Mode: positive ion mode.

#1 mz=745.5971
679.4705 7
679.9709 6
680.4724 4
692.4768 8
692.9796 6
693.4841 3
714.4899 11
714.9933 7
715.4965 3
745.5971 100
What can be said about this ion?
Unassigned. Eluted at 1575 s.

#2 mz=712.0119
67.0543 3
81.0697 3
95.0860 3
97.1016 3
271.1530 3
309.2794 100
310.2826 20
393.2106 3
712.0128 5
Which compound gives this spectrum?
Not annotated. Eluted at 1581 s.

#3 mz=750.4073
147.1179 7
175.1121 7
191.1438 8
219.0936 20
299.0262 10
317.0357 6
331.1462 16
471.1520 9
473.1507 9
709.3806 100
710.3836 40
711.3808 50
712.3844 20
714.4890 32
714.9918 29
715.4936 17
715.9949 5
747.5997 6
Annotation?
Precursor ion composition C42H50F2N9O2+; no structure assigned. Eluted at 1589 s.
Peak formulas, by exact mass: m/z 147.1179 C8H16FO+ | m/z 471.1520 C31H20FN2O2+ | m/z 709.3806 C40H47F2N8O2+

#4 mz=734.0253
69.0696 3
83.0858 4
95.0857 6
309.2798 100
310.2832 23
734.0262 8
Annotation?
Unknown. Eluted at 1594 s.

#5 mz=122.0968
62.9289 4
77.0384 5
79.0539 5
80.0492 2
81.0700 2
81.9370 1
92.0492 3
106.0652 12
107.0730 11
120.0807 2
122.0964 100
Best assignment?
Ion C8H12N+, likely [M+H]+ of C8H11N; structure open. Likely class: Pyridines and derivatives. Eluted at 1645 s.
Peak formulas, by exact mass: m/z 77.0384 C6H5+ | m/z 79.0539 C6H7+ | m/z 80.0492 C5H6N+ | m/z 81.0700 C6H9+ | m/z 92.0492 C6H6N+ | m/z 106.0652 C7H8N+ | m/z 107.0730 C7H9N+• | m/z 122.0964 C8H12N+ precursor
Ranked candidates for C8H11N [M+H]+: 27% 2,4,6-Trimethylpyridine, Cc1cc(C)nc(C)c1 | 6% 2,3,6-trimethylpyridine, Cc1ccc(C)c(C)n1 | 4% 2,3,5-Trimethylpyridine, Cc1cnc(C)c(C)c1 | 63% something else

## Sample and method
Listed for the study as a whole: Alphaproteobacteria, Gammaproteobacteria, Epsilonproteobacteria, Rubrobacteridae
Instrument: maXis
Method: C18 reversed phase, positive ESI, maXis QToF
Material: bacterial cells
Extract: acetone extract of biomass
Title: A metabolomics toolbox to assess and compare the metabolic potential of unexplored recalcitrant bacteria
